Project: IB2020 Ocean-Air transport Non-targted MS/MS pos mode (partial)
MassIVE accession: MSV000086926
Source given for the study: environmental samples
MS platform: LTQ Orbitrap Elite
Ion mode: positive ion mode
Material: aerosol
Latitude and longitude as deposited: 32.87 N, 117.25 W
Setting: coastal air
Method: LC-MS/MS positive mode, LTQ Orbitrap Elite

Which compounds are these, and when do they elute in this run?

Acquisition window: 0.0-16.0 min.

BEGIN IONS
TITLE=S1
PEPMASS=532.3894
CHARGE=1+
319.1438 55 C18H24O3P+
375.2065 999 C22H32O3P+
431.2688 612 C26H40O3P+
473.3952 11
474.3984 12
487.3307 151 C30H48O3P+
END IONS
Ion C32H55NO3P+; neutral C32H54NO3P, RDBE 7; structure open. RT 11.4 min.

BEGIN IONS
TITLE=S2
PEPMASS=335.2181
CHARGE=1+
111.0044 12 C3H4NaO3+
137.0959 6
247.2021 237 C15H28NaO+
273.2177 63 C17H30NaO+
289.2127 23 C17H30NaO2+
317.2073 260 C18H30NaO3+
335.2173 999 precursor
END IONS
C18H32NaO4+; most likely C18H32O4 as [M+Na]+. No structure assigned. Estimated probability 0.99. RT 8.6 min.

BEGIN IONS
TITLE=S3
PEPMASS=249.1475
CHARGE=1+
123.0802 58 C8H11O+
135.0806 40 C9H11O+
147.0794 40 C10H11O+
147.1159 69 C11H15+
149.0959 65 C10H13O+
161.0597 39 C10H9O2+
161.0959 100 C11H13O+
161.1322 53 C12H17+
163.9928 38
175.1101 53 C12H15O+
179.1066 41 C11H15O2+
189.0905 100 C12H13O2+
189.1270 55 C13H17O+
189.1643 81
191.1075 60
203.1065 119 C13H15O2+
203.1432 116 C14H19O+
207.1015 56 C12H15O3+
207.1389 74
221.0800 55
221.0974 43
221.1169 71 C13H17O3+
221.1540 60
231.0655 81
231.1009 80
231.1375 267 C15H19O2+
231.1742 98
249.1465 999 precursor
END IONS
The ion is C15H21O3+. Estimated probability 1.00. RT 15.0 min.

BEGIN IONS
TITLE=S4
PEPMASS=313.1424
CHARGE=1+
57.9688 200
66.9639 204
81.0695 386 C6H9+
83.0850 486 C6H11+
85.1009 205 C6H13+
90.9088 229
91.0536 889 C7H7+
95.0848 650 C7H11+
97.1006 356 C7H13+
100.9390 261
109.1003 738 C8H13+
123.1159 394 C9H15+
133.1009 368 C10H13+
135.1151 227
135.1315 210
147.0643 231 C6H11O4+
147.1165 442 C11H15+
149.0225 999 C8H5O3+
149.9862 209
185.0945 606 C13H13O+
248.0078 235
253.1925 539
267.1720 461
286.9563 242
292.9718 212
295.1681 343
295.2035 509
297.2202 229
END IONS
C19H21O4+; most likely C19H20O4 as [M+H]+. No structure assigned. Estimated probability 0.95. RT 9.7 min.
Ranked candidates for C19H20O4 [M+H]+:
0.35 Benzyl butyl phthalate, CCCCOC(=O)c1ccccc1C(=O)OCc1ccccc1
0.65 not listed

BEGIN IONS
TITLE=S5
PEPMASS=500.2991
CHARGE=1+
69.0693 59 C5H9+
91.0536 999 C7H7+
97.1002 13
109.1000 17
111.1162 417 C8H15+
127.1112 59 C8H15O+
129.1266 27
131.0848 20
149.0228 50 C8H5O3+
167.0337 15
199.1683 92 C12H23O2+
257.0799 27
259.1312 15
468.3125 17
END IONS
The ion is C29H42NO6+. Likely class: Benzene and substituted derivatives. Estimated probability 0.98. RT 10.4 min.

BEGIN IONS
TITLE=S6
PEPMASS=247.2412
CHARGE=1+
67.0545 10 C5H7+
69.0694 9 C5H9+
71.0851 6
79.0537 7
81.0694 35 C6H9+
83.0850 14 C6H11+
93.0694 25 C7H9+
95.0850 56 C7H11+
97.1007 15 C7H13+
107.0851 47 C8H11+
109.1007 38 C8H13+
111.1163 6
121.1007 107 C9H13+
123.1165 23 C9H15+
124.0864 19
135.1163 200 C10H15+
137.1319 17 C10H17+
149.1320 164 C11H17+
151.1474 23 C11H19+
163.1476 100 C12H19+
165.1631 26 C12H21+
177.1631 68 C13H21+
179.1792 12 C13H23+
191.1788 54 C14H23+
205.1943 29 C15H25+
219.2105 8
247.2411 999 precursor
END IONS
The ion is C18H31+. Estimated probability 1.00. RT 10.6 min.

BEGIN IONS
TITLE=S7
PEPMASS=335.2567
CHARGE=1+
81.0694 88 C6H9+
85.0643 85 C5H9O+
93.0693 85 C7H9+
95.0850 183 C7H11+
99.0799 157 C6H11O+
107.0850 105 C8H11+
109.1007 93 C8H13+
111.0799 844 C7H11O+
119.0850 84 C9H11+
121.1006 140 C9H13+
123.0800 75 C8H11O+
123.1163 159 C9H15+
133.1006 107 C10H13+
135.0800 243 C9H11O+
137.0955 141 C9H13O+
139.1112 83 C9H15O+
147.1163 127 C11H15+
151.1112 242 C10H15O+
161.1319 167 C12H17+
169.1217 146 C10H17O2+
187.1473 93 C14H19+
201.1629 105 C15H21+
205.1583 76 C14H21O+
241.1942 136 C18H25+
259.2047 121 C18H27O+
299.2355 153 C21H31O+
317.2462 490 C21H33O2+
335.2571 999 precursor
END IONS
C21H35O3+; most likely C21H34O3 as [M+H]+. No structure assigned. Estimated probability 0.90. RT 9.1 min.

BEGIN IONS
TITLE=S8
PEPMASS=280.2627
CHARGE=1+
81.0694 135 C6H9+
83.0850 88 C6H11+
95.0850 183 C7H11+
97.1006 119 C7H13+
109.1006 194 C8H13+
114.0908 95 C6H12NO+
121.1007 85 C9H13+
123.1163 138 C9H15+
128.1065 96 C7H14NO+
133.1007 85 C10H13+
135.1163 97 C10H15+
137.1319 92 C10H17+
142.1222 81 C8H16NO+
147.1163 100 C11H15+
149.1318 112 C11H17+
151.1476 95 C11H19+
156.1376 70 C9H18NO+
161.1318 103
163.1476 108 C12H19+
165.1631 129 C12H21+
170.1533 61 C10H20NO+
175.1475 86
179.1789 105 C13H23+
184.1691 63 C11H22NO+
189.1628 62
245.2255 779 C18H29+
263.2360 999 C18H31O+
280.2624 859 precursor
END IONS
The ion is C18H34NO+. Estimated probability 1.00. RT 10.2 min.

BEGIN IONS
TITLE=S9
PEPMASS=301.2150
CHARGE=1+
95.0852 14
109.1004 17
131.0853 18
133.1006 13
147.0795 24
159.0792 19
159.1161 25
173.0944 26
185.0949 16
185.1315 19
187.1110 753 C13H15O+
193.1216 28
199.1109 71 C14H15O+
201.1264 63 C14H17O+
207.1359 16
213.1263 45 C15H17O+
231.1366 35 C15H19O2+
240.2315 83
241.1582 41 C17H21O+
241.1942 41 C18H25+
243.1712 15
255.1717 21
255.2119 20
259.1673 18
265.1920 19
283.1684 38
283.2045 86 C20H27O+
301.2151 999 precursor
END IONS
The ion is C20H29O2+. Estimated probability 1.00. RT 9.3 min.
